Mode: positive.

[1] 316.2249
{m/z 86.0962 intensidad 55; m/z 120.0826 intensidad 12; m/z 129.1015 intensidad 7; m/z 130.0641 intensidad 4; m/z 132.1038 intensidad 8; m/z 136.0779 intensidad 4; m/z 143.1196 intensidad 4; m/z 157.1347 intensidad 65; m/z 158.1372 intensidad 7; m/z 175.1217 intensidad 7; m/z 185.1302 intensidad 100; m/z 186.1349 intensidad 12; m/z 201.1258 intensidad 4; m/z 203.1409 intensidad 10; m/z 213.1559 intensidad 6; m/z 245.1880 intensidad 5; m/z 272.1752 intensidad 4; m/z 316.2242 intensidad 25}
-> Likely formula C15H29N3O4 ([M+H]+, ion C15H30N3O4+). Estimated probability 0.96. tR 157 s.
Fragment ions: 316.2242 = precursor; 245.1880 = C12H25N2O3+; 203.1409 = C9H19N2O3+; 185.1302 = C9H17N2O2+; 157.1347 = C8H17N2O+; 136.0779 = C8H10NO+; 132.1038 = C6H14NO2+; 129.1015 = C6H13N2O+; 120.0826 = C8H10N+; 86.0962 = C5H12N+
Ranked candidates for C15H29N3O4 [M+H]+: Ala-Leu-Leu, CC(C)CC(NC(=O)C(CC(C)C)NC(=O)C(C)N)C(=O)O (0.06); Ala-Ile-Ile, CCC(C)C(NC(=O)C(NC(=O)C(C)N)C(C)CC)C(=O)O (0.04); Ala-Leu-Ile, CCC(C)C(NC(=O)C(CC(C)C)NC(=O)C(C)N)C(=O)O (0.03); Ala-Ile-Leu, CCC(C)C(NC(=O)C(C)N)C(=O)NC(CC(C)C)C(=O)O (0.03); none of these (0.84)

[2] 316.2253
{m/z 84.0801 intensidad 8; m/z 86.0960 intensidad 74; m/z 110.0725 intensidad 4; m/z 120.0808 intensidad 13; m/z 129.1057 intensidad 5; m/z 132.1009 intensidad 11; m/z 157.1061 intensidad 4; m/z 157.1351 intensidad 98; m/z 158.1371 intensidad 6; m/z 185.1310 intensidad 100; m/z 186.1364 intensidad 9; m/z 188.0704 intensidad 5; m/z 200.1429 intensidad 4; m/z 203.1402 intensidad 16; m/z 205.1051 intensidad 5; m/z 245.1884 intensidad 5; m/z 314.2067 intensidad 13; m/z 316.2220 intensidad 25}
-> Likely formula C15H29N3O4 ([M+H]+, ion C15H30N3O4+). Estimated probability 0.96. tR 158 s.
Fragment ions: 316.2220 = precursor; 245.1884 = C12H25N2O3+; 203.1402 = C9H19N2O3+; 185.1310 = C9H17N2O2+; 157.1351 = C8H17N2O+; 120.0808 = C8H10N+; 110.0725 = C5H8N3+; 86.0960 = C5H12N+; 84.0801 = C5H10N+

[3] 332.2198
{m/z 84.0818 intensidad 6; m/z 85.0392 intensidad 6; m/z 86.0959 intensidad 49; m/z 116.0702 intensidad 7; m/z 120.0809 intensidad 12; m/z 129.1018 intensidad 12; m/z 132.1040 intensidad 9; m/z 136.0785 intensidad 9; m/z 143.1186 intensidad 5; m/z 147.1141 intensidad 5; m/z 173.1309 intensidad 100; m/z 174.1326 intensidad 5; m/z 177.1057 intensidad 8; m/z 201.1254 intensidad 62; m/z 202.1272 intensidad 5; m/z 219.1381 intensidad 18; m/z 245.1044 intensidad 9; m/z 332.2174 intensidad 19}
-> Likely formula C15H29N3O5 ([M+H]+, ion C15H30N3O5+). Likely class: Carboxylic acids and derivatives. Estimated probability 0.96. tR 161 s.
Fragment ions: 332.2174 = precursor; 201.1254 = C9H17N2O3+; 173.1309 = C8H17N2O2+; 147.1141 = C6H15N2O2+; 143.1186 = C7H15N2O+; 132.1040 = C6H14NO2+; 129.1018 = C6H13N2O+; 120.0809 = C8H10N+; 116.0702 = C5H10NO2+; 86.0959 = C5H12N+; 85.0392 = C3H5N2O+; 84.0818 = C5H10N+
Ranked candidates for C15H29N3O5 [M+H]+: Ser-Leu-Leu, CC(C)CC(NC(=O)C(CC(C)C)NC(=O)C(N)CO)C(=O)O (0.23); Ser-Leu-Ile, CCC(C)C(NC(=O)C(CC(C)C)NC(=O)C(N)CO)C(=O)O (0.09); Ser-Ile-Leu, CCC(C)C(NC(=O)C(N)CO)C(=O)NC(CC(C)C)C(=O)O (0.07); Ser-Ile-Ile, CCC(C)C(NC(=O)C(NC(=O)C(N)CO)C(C)CC)C(=O)O (0.05); none of these (0.56)

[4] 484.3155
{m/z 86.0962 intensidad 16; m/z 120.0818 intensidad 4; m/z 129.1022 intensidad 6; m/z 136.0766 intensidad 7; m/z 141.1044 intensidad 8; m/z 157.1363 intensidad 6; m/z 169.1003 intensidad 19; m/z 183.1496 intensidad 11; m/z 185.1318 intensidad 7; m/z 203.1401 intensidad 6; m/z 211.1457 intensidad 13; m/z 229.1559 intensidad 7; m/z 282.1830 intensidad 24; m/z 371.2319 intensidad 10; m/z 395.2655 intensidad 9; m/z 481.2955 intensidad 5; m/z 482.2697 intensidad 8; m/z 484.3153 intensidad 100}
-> Likely formula C23H41N5O6 ([M+H]+, ion C23H42N5O6+). Likely class: Polypeptides. Estimated probability 0.93. tR 169 s.
Fragment ions: 484.3153 = precursor; 395.2655 = C20H35N4O4+; 282.1830 = C14H24N3O3+; 229.1559 = C11H21N2O3+; 211.1457 = C11H19N2O2+; 203.1401 = C9H19N2O3+; 185.1318 = C14H17+; 183.1496 = C10H19N2O+; 157.1363 = C8H17N2O+; 141.1044 = C7H13N2O+; 136.0766 = C8H10NO+; 129.1022 = C6H13N2O+; 120.0818 = C8H10N+; 86.0962 = C5H12N+

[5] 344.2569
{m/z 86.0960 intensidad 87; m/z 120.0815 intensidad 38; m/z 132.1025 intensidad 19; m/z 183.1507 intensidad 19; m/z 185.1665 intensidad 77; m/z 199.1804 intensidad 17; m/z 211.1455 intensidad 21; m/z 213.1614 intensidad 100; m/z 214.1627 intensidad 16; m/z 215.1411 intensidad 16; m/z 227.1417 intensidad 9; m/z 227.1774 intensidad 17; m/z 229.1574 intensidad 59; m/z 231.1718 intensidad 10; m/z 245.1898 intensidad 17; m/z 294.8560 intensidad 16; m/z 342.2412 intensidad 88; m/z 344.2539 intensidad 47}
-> Likely formula C17H33N3O4 ([M+H]+, ion C17H34N3O4+). Estimated probability 0.99. tR 172 s.
Fragment ions: 344.2539 = precursor; 231.1718 = C11H23N2O3+; 229.1574 = C11H21N2O3+; 227.1774 = C12H23N2O2+; 227.1417 = C11H19N2O3+; 215.1411 = C10H19N2O3+; 213.1614 = C11H21N2O2+; 211.1455 = C11H19N2O2+; 199.1804 = C11H23N2O+; 185.1665 = C10H21N2O+; 183.1507 = C10H19N2O+; 132.1025 = C6H14NO2+; 120.0815 = C8H10N+; 86.0960 = C5H12N+

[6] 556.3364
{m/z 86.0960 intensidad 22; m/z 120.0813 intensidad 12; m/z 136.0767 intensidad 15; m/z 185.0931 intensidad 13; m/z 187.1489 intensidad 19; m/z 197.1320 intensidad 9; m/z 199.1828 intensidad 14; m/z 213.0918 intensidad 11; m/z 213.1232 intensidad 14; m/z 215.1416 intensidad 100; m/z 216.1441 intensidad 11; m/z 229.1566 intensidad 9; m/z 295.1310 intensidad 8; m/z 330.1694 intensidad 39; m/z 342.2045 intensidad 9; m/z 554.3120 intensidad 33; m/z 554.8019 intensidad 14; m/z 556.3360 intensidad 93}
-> Likely formula C26H45N5O8 ([M+H]+, ion C26H46N5O8+). Estimated probability 0.95. tR 172 s.
Fragment ions: 556.3360 = precursor; 342.2045 = C16H28N3O5+; 330.1694 = C14H24N3O6+; 295.1310 = C14H19N2O5+; 229.1566 = C11H21N2O3+; 215.1416 = C10H19N2O3+; 213.0918 = C14H13O2+; 199.1828 = C11H23N2O+; 197.1320 = C15H17+; 187.1489 = C14H19+; 185.0931 = C8H13N2O3+; 136.0767 = C8H10NO+; 120.0813 = C8H10N+; 86.0960 = C5H12N+
Ranked candidates for C26H45N5O8 [M+H]+: CCC(C)C(N)C(=O)NC(C(=O)NC(CC(=O)O)C(=O)N1CCCC1C(=O)NC(C(=O)O)C(C)C)C(C)CC (in silico) (0.07); CCC(C)C(NC(=O)C(N)CC(C)C)C(=O)NC(CC(=O)O)C(=O)N1CCCC1C(=O)NC(C(=O)O)C(C)C (in silico) (0.04); CC(C)CC(N)C(=O)NC(CC(C)C)C(=O)NC(CC(=O)O)C(=O)N1CCCC1C(=O)NC(C(=O)O)C(C)C (in silico) (0.03); none of these (0.86)

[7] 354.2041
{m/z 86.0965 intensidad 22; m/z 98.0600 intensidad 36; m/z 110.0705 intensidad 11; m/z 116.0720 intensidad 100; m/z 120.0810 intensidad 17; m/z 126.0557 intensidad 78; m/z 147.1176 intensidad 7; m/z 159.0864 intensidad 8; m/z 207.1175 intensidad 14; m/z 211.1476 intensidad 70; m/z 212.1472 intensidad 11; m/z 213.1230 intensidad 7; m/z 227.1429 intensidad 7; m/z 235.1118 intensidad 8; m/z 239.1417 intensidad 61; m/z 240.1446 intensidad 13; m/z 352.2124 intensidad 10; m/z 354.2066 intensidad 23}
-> Likely formula C17H27N3O5 ([M+H]+, ion C17H28N3O5+). Likely class: Carboxylic acids and derivatives. Estimated probability 0.94. tR 173 s.
Fragment ions: 354.2066 = precursor; 239.1417 = C12H19N2O3+; 213.1230 = C10H17N2O3+; 207.1175 = C16H15+; 147.1176 = C11H15+; 126.0557 = C6H8NO2+; 120.0810 = C8H10N+; 116.0720 = C5H10NO2+; 110.0705 = C5H8N3+; 98.0600 = C5H8NO+; 86.0965 = C5H12N+
Ranked candidates for C17H27N3O5 [M+H]+: CCC(C)C(NC(=O)C1CCCN1C=O)C(=O)N1CCCC1C(=O)O (in silico) (0.12); CC(C)CC(NC(=O)C1CCCN1C=O)C(=O)N1CCCC1C(=O)O (in silico) (0.06); none of these (0.82)

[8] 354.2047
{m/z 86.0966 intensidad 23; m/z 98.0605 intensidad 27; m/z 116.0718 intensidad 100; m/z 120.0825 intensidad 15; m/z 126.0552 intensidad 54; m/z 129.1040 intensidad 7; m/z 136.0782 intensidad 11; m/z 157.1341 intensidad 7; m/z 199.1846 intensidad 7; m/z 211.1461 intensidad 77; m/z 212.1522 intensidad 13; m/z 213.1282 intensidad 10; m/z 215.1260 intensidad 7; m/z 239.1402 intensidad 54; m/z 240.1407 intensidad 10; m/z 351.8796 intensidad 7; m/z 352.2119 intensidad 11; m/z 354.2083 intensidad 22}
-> Likely formula C17H27N3O5 ([M+H]+, ion C17H28N3O5+). Likely class: Carboxylic acids and derivatives. Estimated probability 0.94. tR 174 s.
Fragment ions: 354.2083 = precursor; 239.1402 = C12H19N2O3+; 213.1282 = C15H17O+; 211.1461 = C11H19N2O2+; 157.1341 = C8H17N2O+; 136.0782 = C8H10NO+; 129.1040 = C6H13N2O+; 126.0552 = C6H8NO2+; 120.0825 = C8H10N+; 116.0718 = C5H10NO2+; 98.0605 = C5H8NO+; 86.0966 = C5H12N+
Ranked candidates for C17H27N3O5 [M+H]+: CCC(C)C(NC(=O)C1CCCN1C=O)C(=O)N1CCCC1C(=O)O (in silico) (0.12); CC(C)CC(NC(=O)C1CCCN1C=O)C(=O)N1CCCC1C(=O)O (in silico) (0.06); none of these (0.82)

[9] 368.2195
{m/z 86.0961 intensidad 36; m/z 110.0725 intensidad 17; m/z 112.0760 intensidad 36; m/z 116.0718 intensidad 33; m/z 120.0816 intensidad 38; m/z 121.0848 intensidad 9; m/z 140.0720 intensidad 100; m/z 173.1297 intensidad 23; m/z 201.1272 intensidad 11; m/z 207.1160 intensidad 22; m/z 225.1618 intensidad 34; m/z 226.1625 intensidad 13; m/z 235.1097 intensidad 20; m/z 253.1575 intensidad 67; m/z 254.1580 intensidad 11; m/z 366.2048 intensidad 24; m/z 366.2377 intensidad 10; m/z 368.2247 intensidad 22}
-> Likely formula C18H29N3O5 ([M+H]+, ion C18H30N3O5+). Likely class: Polypeptides. Estimated probability 0.96. tR 179 s.
Fragment ions: 368.2247 = precursor; 253.1575 = C13H21N2O3+; 235.1097 = C12H15N2O3+; 225.1618 = C12H21N2O2+; 207.1160 = C11H15N2O2+; 173.1297 = C8H17N2O2+; 140.0720 = C7H10NO2+; 120.0816 = C8H10N+; 116.0718 = C5H10NO2+; 112.0760 = C6H10NO+; 110.0725 = C5H8N3+; 86.0961 = C5H12N+
Ranked candidates for C18H29N3O5 [M+H]+: CCC(C)C(NC(=O)C1CCCN1C(C)=O)C(=O)N1CCCC1C(=O)O (in silico) (0.09); CC(=O)N1CCCC1C(=O)NC(CC(C)C)C(=O)N1CCCC1C(=O)O (in silico) (0.08); none of these (0.83)

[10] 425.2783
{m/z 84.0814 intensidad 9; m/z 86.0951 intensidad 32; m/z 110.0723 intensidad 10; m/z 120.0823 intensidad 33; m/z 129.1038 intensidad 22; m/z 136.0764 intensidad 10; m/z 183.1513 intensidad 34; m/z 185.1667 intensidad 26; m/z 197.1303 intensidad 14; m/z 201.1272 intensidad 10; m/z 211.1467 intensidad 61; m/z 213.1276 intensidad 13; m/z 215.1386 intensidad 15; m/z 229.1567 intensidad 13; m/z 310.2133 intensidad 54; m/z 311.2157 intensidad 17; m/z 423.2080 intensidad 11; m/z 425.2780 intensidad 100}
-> Likely formula C21H36N4O5 ([M+H]+, ion C21H37N4O5+). Estimated probability 0.96. tR 179 s.
Fragment ions: 425.2780 = precursor; 310.2133 = C16H28N3O3+; 229.1567 = C11H21N2O3+; 215.1386 = C10H19N2O3+; 211.1467 = C11H19N2O2+; 197.1303 = C10H17N2O2+; 185.1667 = C10H21N2O+; 183.1513 = C10H19N2O+; 136.0764 = C8H10NO+; 129.1038 = C6H13N2O+; 120.0823 = C8H10N+; 110.0723 = C5H8N3+; 84.0814 = C5H10N+
Ranked candidates for C21H36N4O5 [M+H]+: CC(C)CC(N)C(=O)N1CCCC1C(=O)NC(C(=O)N1CCCC1C(=O)O)C(C)C (in silico) (0.09); CCC(C)C(N)C(=O)N1CCCC1C(=O)NC(C(=O)N1CCCC1C(=O)O)C(C)C (in silico) (0.03); none of these (0.88)

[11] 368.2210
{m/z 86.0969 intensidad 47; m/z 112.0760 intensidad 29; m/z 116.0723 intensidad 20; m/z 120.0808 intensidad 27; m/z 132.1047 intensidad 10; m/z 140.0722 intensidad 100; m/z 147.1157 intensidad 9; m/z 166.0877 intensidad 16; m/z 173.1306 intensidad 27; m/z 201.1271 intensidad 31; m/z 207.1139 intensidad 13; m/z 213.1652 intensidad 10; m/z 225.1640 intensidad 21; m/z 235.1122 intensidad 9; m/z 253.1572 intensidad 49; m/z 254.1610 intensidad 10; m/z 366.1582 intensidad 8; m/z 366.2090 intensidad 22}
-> Likely formula C18H29N3O5 ([M+H]+, ion C18H30N3O5+). Likely class: Polypeptides. Estimated probability 0.96. tR 180 s.
Fragment ions: 253.1572 = C13H21N2O3+; 235.1122 = C17H15O+; 225.1640 = C17H21+; 213.1652 = C16H21+; 207.1139 = C11H15N2O2+; 173.1306 = C8H17N2O2+; 166.0877 = C9H12NO2+; 140.0722 = C7H10NO2+; 120.0808 = C8H10N+; 116.0723 = C5H10NO2+; 112.0760 = C6H10NO+; 86.0969 = C5H12N+
Ranked candidates for C18H29N3O5 [M+H]+: CCC(C)C(NC(=O)C1CCCN1C(C)=O)C(=O)N1CCCC1C(=O)O (in silico) (0.09); CC(=O)N1CCCC1C(=O)NC(CC(C)C)C(=O)N1CCCC1C(=O)O (in silico) (0.08); none of these (0.83)

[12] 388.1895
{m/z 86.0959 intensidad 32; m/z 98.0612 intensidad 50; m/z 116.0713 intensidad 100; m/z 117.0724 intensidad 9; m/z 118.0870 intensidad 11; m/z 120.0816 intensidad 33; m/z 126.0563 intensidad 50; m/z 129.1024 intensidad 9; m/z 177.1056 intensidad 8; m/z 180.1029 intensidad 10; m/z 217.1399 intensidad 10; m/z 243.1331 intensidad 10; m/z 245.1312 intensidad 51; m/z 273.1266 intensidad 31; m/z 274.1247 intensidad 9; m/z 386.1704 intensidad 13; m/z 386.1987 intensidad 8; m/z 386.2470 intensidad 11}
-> Likely formula C20H25N3O5 ([M+H]+, ion C20H26N3O5+). Likely class: Carboxylic acids and derivatives. Estimated probability 0.92. tR 193 s.
Fragment ions: 274.1247 = C19H16NO+; 273.1266 = C15H17N2O3+; 245.1312 = C14H17N2O2+; 243.1331 = C11H19N2O4+; 180.1029 = C10H14NO2+; 129.1024 = C6H13N2O+; 126.0563 = C6H8NO2+; 120.0816 = C8H10N+; 118.0870 = C5H12NO2+; 116.0713 = C5H10NO2+; 98.0612 = C5H8NO+; 86.0959 = C5H12N+
Ranked candidates for C20H25N3O5 [M+H]+: O=CN1CCCC1C(=O)NC(Cc1ccccc1)C(=O)N1CCCC1C(=O)O (in silico) (0.20); none of these (0.80)

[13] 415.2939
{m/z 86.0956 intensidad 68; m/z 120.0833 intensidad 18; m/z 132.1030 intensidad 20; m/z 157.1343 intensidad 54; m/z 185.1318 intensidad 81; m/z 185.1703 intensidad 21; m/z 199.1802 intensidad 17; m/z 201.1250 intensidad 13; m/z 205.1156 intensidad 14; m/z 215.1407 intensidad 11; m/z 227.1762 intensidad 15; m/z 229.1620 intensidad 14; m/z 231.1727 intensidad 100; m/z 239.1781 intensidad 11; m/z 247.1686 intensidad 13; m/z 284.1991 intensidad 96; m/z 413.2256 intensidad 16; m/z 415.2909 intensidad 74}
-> Likely formula C20H38N4O5 ([M+H]+, ion C20H39N4O5+). Likely class: Polypeptides. Estimated probability 0.94. tR 193 s.
Fragment ions: 415.2909 = precursor; 284.1991 = C14H26N3O3+; 247.1686 = C11H23N2O4+; 239.1781 = C13H23N2O2+; 231.1727 = C11H23N2O3+; 227.1762 = C12H23N2O2+; 215.1407 = C10H19N2O3+; 201.1250 = C9H17N2O3+; 199.1802 = C11H23N2O+; 185.1318 = C14H17+; 157.1343 = C8H17N2O+; 132.1030 = C6H14NO2+; 120.0833 = C8H10N+; 86.0956 = C5H12N+

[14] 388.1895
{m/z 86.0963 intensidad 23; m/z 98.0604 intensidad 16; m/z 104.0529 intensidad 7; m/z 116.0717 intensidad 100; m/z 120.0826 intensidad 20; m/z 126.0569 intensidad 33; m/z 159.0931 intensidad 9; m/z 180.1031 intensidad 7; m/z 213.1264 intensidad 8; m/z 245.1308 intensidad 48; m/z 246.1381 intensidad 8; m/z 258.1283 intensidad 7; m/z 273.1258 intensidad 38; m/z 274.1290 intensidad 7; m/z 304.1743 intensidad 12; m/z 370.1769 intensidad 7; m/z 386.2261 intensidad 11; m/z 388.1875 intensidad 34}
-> Likely formula C20H25N3O5 ([M+H]+, ion C20H26N3O5+). Likely class: Carboxylic acids and derivatives. Estimated probability 0.96. tR 193 s.
Fragment ions: 388.1875 = precursor; 370.1769 = C20H24N3O4+; 273.1258 = C15H17N2O3+; 258.1283 = C19H16N+; 245.1308 = C14H17N2O2+; 213.1264 = C10H17N2O3+; 180.1031 = C10H14NO2+; 159.0931 = C10H11N2+; 126.0569 = C6H8NO2+; 120.0826 = C8H10N+; 116.0717 = C5H10NO2+; 98.0604 = C5H8NO+; 86.0963 = C5H12N+
Ranked candidates for C20H25N3O5 [M+H]+: O=CN1CCCC1C(=O)NC(Cc1ccccc1)C(=O)N1CCCC1C(=O)O (in silico) (0.20); none of these (0.80)

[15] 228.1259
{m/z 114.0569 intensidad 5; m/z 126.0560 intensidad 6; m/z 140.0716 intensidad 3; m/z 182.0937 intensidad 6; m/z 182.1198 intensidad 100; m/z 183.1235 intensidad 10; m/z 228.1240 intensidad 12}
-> Likely formula C11H17NO4 ([M+H]+, ion C11H18NO4+). Likely class: Carboxylic acids and derivatives. Estimated probability 0.97. tR 200 s.
Fragment ions: 228.1240 = precursor; 182.1198 = C10H16NO2+; 126.0560 = C6H8NO2+; 114.0569 = C5H8NO2+
Ranked candidates for C11H17NO4 [M+H]+: 2-(2,6-dioxopiperidin-1-yl)-4-methylpentanoic acid, CC(C)CC(C(=O)O)N1C(=O)CCCC1=O (0.14); 2-(2,6-dioxopiperidin-1-yl)-3-methylpentanoic acid, CCC(C)C(C(=O)O)N1C(=O)CCCC1=O (0.14); 2-(2,6-dioxopiperidin-1-yl)hexanoic acid, CCCCC(C(=O)O)N1C(=O)CCCC1=O (0.08); none of these (0.64)

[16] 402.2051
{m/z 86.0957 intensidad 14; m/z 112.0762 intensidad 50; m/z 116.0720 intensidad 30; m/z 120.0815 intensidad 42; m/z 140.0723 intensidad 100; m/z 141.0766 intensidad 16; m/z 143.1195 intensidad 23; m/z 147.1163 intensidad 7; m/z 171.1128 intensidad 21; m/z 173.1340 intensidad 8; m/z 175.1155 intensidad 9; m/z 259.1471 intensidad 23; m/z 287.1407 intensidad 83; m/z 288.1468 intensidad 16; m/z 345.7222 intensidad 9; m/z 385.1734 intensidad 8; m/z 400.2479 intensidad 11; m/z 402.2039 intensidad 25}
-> Likely formula C21H27N3O5 ([M+H]+, ion C21H28N3O5+). Likely class: Polypeptides. Estimated probability 0.95. tR 200 s.
Fragment ions: 402.2039 = precursor; 287.1407 = C16H19N2O3+; 259.1471 = C15H19N2O2+; 173.1340 = C13H17+; 171.1128 = C8H15N2O2+; 147.1163 = C11H15+; 143.1195 = C7H15N2O+; 140.0723 = C7H10NO2+; 120.0815 = C8H10N+; 116.0720 = C5H10NO2+; 112.0762 = C6H10NO+; 86.0957 = C5H12N+
Ranked candidates for C21H27N3O5 [M+H]+: CC(=O)N1CCCC1C(=O)NC(Cc1ccccc1)C(=O)N1CCCC1C(=O)O (in silico) (0.19); none of these (0.81)

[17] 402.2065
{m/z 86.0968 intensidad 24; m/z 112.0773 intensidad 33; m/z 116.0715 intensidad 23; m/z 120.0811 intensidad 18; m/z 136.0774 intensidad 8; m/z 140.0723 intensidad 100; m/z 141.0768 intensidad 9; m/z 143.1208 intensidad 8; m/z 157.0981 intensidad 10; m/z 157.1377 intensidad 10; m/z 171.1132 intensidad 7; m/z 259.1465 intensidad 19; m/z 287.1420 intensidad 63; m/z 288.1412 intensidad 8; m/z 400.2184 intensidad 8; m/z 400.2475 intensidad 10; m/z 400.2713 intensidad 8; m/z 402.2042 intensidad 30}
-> Likely formula C21H27N3O5 ([M+H]+, ion C21H28N3O5+). Likely class: Polypeptides. Estimated probability 0.94. tR 201 s.
Fragment ions: 402.2042 = precursor; 288.1412 = C20H18NO+; 287.1420 = C16H19N2O3+; 259.1465 = C15H19N2O2+; 171.1132 = C8H15N2O2+; 157.0981 = C7H13N2O2+; 140.0723 = C7H10NO2+; 136.0774 = C8H10NO+; 120.0811 = C8H10N+; 116.0715 = C5H10NO2+; 112.0773 = C6H10NO+; 86.0968 = C5H12N+
Ranked candidates for C21H27N3O5 [M+H]+: CC(=O)N1CCCC1C(=O)NC(Cc1ccccc1)C(=O)N1CCCC1C(=O)O (in silico) (0.23); none of these (0.77)

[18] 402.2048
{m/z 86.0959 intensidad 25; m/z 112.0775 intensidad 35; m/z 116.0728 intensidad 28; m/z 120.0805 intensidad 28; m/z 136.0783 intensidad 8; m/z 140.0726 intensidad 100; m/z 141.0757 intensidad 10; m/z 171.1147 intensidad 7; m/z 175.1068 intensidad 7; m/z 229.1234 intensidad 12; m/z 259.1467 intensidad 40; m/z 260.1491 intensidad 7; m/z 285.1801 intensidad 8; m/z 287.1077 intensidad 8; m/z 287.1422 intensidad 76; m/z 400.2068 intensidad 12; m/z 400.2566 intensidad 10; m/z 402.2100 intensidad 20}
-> Likely formula C21H27N3O5 ([M+H]+, ion C21H28N3O5+). Likely class: Polypeptides. Estimated probability 0.94. tR 202 s.
Fragment ions: 287.1422 = C16H19N2O3+; 287.1077 = C20H15O2+; 259.1467 = C15H19N2O2+; 229.1234 = C15H17O2+; 171.1147 = C8H15N2O2+; 140.0726 = C7H10NO2+; 136.0783 = C8H10NO+; 120.0805 = C8H10N+; 116.0728 = C5H10NO2+; 112.0775 = C6H10NO+; 86.0959 = C5H12N+
Ranked candidates for C21H27N3O5 [M+H]+: CC(=O)N1CCCC1C(=O)NC(Cc1ccccc1)C(=O)N1CCCC1C(=O)O (in silico) (0.23); none of these (0.77)

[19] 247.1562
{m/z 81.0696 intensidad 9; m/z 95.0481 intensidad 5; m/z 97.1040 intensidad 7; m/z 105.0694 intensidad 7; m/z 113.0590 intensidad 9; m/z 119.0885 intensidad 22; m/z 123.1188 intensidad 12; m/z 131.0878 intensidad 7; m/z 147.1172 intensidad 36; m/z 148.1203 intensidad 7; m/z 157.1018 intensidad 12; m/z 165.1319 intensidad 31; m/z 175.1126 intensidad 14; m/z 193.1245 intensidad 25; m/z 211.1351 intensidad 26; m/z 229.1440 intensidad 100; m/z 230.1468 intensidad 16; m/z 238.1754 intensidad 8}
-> Likely formula C12H22O5 ([M+H]+, ion C12H23O5+). Estimated probability 0.95. tR 205 s.
Fragment ions: 229.1440 = C12H21O4+; 211.1351 = C12H19O3+; 193.1245 = C12H17O2+; 175.1126 = C12H15O+; 157.1018 = C12H13+; 147.1172 = C11H15+; 131.0878 = C10H11+; 123.1188 = C9H15+; 113.0590 = C6H9O2+; 105.0694 = C8H9+; 95.0481 = C6H7O+; 81.0696 = C6H9+
Ranked candidates for C12H22O5 [M+H]+: 3-hydroxydodecanedioic acid, O=C(O)CCCCCCCCC(O)CC(=O)O (0.30); 6-hydroxydodecanedioic acid, O=C(O)CCCCCC(O)CCCCC(=O)O (0.05); 5-hydroxydodecanedioic acid, O=C(O)CCCCCCC(O)CCCC(=O)O (0.05); 4-hydroxydodecanedioic acid, O=C(O)CCCCCCCC(O)CCC(=O)O (in silico) (0.05); none of these (0.55)

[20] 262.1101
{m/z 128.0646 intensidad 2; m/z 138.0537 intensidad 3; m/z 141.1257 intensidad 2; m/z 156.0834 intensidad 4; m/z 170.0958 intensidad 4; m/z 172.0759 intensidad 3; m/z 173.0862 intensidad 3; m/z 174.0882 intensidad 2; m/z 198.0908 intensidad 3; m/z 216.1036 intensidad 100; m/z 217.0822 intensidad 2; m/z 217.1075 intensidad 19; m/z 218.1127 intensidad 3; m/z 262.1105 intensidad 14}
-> Likely formula C14H15NO4 ([M+H]+, ion C14H16NO4+). Estimated probability 0.94. tR 212 s.
Fragment ions: 262.1105 = precursor; 216.1036 = C13H14NO2+; 156.0834 = C11H10N+

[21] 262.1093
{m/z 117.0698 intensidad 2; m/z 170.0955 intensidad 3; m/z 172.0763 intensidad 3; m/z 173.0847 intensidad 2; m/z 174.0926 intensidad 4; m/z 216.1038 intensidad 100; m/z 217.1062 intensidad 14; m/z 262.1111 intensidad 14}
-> Likely formula C14H15NO4 ([M+H]+, ion C14H16NO4+). Estimated probability 0.96. tR 213 s.
Fragment ions: 262.1111 = precursor; 216.1038 = C13H14NO2+

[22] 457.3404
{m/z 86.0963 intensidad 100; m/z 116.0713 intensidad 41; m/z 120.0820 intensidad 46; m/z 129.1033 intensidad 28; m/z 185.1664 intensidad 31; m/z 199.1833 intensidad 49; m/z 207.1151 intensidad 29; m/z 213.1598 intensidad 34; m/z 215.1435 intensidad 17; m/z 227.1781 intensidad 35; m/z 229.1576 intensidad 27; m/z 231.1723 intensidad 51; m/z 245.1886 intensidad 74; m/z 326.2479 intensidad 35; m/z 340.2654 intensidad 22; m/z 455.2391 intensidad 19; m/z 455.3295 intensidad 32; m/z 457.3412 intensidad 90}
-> Likely formula C23H44N4O5 ([M+H]+, ion C23H45N4O5+). Estimated probability 0.95. tR 218 s.
Fragment ions: 457.3412 = precursor; 245.1886 = C12H25N2O3+; 231.1723 = C11H23N2O3+; 229.1576 = C11H21N2O3+; 227.1781 = C12H23N2O2+; 215.1435 = C15H19O+; 213.1598 = C11H21N2O2+; 207.1151 = C11H15N2O2+; 199.1833 = C11H23N2O+; 185.1664 = C10H21N2O+; 129.1033 = C6H13N2O+; 120.0820 = C8H10N+; 116.0713 = C5H10NO2+; 86.0963 = C5H12N+

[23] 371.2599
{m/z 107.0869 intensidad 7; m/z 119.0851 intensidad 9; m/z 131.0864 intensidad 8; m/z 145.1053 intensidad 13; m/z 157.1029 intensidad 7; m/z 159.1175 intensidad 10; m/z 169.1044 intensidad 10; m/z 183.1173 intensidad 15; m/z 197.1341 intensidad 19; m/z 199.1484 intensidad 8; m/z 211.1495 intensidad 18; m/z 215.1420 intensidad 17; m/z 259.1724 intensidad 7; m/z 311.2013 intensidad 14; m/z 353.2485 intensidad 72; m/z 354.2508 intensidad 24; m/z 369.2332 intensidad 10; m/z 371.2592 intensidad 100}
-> Composition C24H35O3+; not identified further. May be an in-source fragment. Estimated probability 0.98. tR 222 s.
Fragment ions: 371.2592 = precursor; 353.2485 = C24H33O2+; 311.2013 = C21H27O2+; 259.1724 = C17H23O2+; 211.1495 = C16H19+; 199.1484 = C15H19+; 197.1341 = C15H17+; 183.1173 = C14H15+; 159.1175 = C12H15+; 157.1029 = C12H13+; 131.0864 = C10H11+; 119.0851 = C9H11+; 107.0869 = C8H11+

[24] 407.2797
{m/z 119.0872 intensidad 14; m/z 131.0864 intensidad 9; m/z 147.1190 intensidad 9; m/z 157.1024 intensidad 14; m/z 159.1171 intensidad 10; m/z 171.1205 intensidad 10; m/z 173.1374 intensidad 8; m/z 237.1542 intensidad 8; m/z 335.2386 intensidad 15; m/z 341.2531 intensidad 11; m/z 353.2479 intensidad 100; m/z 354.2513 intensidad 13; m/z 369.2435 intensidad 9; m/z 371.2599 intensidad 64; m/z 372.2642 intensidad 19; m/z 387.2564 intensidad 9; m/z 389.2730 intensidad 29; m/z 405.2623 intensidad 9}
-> Composition C24H39O5+; not identified further. Likely class: Steroids and steroid derivatives. Estimated probability 1.00. tR 223 s.
Fragment ions: 389.2730 = C24H37O4+; 371.2599 = C24H35O3+; 353.2479 = C24H33O2+; 341.2531 = C23H33O2+; 335.2386 = C24H31O+; 159.1171 = C12H15+; 157.1024 = C12H13+; 147.1190 = C11H15+; 131.0864 = C10H11+; 119.0872 = C9H11+

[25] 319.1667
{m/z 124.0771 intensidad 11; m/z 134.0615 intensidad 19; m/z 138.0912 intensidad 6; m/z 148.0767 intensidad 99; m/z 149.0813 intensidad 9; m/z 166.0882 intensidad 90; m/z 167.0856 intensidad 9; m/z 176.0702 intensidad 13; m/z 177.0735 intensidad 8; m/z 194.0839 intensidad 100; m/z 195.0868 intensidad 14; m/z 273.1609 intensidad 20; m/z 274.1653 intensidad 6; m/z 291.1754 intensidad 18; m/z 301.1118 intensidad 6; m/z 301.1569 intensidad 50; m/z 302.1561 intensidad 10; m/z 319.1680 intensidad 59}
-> Likely formula C17H22N2O4 ([M+H]+, ion C17H23N2O4+). Estimated probability 0.94. tR 224 s.
Fragment ions: 319.1680 = precursor; 301.1569 = C17H21N2O3+; 273.1609 = C16H21N2O2+; 194.0839 = C10H12NO3+; 176.0702 = C10H10NO2+; 167.0856 = C13H11+; 166.0882 = C9H12NO2+; 148.0767 = C9H10NO+; 138.0912 = C8H12NO+; 134.0615 = C8H8NO+; 124.0771 = C7H10NO+

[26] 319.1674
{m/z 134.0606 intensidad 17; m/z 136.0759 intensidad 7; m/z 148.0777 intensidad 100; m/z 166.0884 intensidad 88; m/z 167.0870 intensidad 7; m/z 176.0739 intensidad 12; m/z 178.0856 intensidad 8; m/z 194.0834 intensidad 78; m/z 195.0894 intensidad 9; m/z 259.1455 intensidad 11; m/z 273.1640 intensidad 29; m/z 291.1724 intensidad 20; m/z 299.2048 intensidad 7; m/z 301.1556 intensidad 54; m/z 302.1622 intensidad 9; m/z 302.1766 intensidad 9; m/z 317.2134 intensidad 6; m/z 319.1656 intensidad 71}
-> Likely formula C17H22N2O4 ([M+H]+, ion C17H23N2O4+). Estimated probability 0.90. tR 225 s.
Fragment ions: 319.1656 = precursor; 301.1556 = C17H21N2O3+; 291.1724 = C16H23N2O3+; 273.1640 = C16H21N2O2+; 259.1455 = C15H19N2O2+; 194.0834 = C10H12NO3+; 178.0856 = C10H12NO2+; 167.0870 = C13H11+; 166.0884 = C9H12NO2+; 148.0777 = C9H10NO+; 136.0759 = C8H10NO+; 134.0606 = C8H8NO+

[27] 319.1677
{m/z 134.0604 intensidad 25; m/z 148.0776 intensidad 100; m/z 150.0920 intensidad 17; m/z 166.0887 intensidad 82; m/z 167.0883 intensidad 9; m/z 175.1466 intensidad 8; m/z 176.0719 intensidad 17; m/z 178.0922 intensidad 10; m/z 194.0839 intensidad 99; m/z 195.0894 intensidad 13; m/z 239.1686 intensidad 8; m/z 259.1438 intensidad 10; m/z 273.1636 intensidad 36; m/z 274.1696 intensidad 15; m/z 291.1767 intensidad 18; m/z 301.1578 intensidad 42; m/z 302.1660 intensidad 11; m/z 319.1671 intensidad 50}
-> Likely formula C17H22N2O4 ([M+H]+, ion C17H23N2O4+). Estimated probability 0.92. tR 226 s.
Fragment ions: 319.1671 = precursor; 301.1578 = C17H21N2O3+; 273.1636 = C16H21N2O2+; 259.1438 = C15H19N2O2+; 194.0839 = C10H12NO3+; 176.0719 = C10H10NO2+; 167.0883 = C13H11+; 166.0887 = C9H12NO2+; 150.0920 = C9H12NO+; 148.0776 = C9H10NO+; 134.0604 = C8H8NO+

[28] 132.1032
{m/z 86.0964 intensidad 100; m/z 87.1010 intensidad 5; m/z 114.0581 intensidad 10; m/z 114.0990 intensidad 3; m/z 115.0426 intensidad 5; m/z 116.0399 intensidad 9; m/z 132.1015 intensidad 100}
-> Likely formula C6H13NO2 ([M+H]+, ion C6H14NO2+). Likely class: Carboxylic acids and derivatives. Estimated probability 0.98. tR 240 s.
Fragment ions: 132.1015 = precursor; 86.0964 = C5H12N+
Ranked candidates for C6H13NO2 [M+H]+: Leucine, CC(C)CC(N)C(=O)O (0.35); none of these (0.65)

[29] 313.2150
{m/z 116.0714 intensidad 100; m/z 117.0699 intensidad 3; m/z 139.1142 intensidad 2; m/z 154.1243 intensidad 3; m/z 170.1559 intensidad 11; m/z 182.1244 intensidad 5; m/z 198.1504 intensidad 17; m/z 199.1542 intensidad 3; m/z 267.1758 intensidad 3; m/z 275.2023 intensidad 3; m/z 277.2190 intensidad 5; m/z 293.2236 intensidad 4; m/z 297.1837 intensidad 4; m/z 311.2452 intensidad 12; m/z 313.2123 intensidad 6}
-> Likely formula C16H28N2O4 ([M+H]+, ion C16H29N2O4+). Estimated probability 0.96. tR 247 s.
Fragment ions: 313.2123 = precursor; 198.1504 = C11H20NO2+; 170.1559 = C10H20NO+; 116.0714 = C5H10NO2+

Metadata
Sample origin: Mus musculus
Mass spectrometer: maXis
Preparation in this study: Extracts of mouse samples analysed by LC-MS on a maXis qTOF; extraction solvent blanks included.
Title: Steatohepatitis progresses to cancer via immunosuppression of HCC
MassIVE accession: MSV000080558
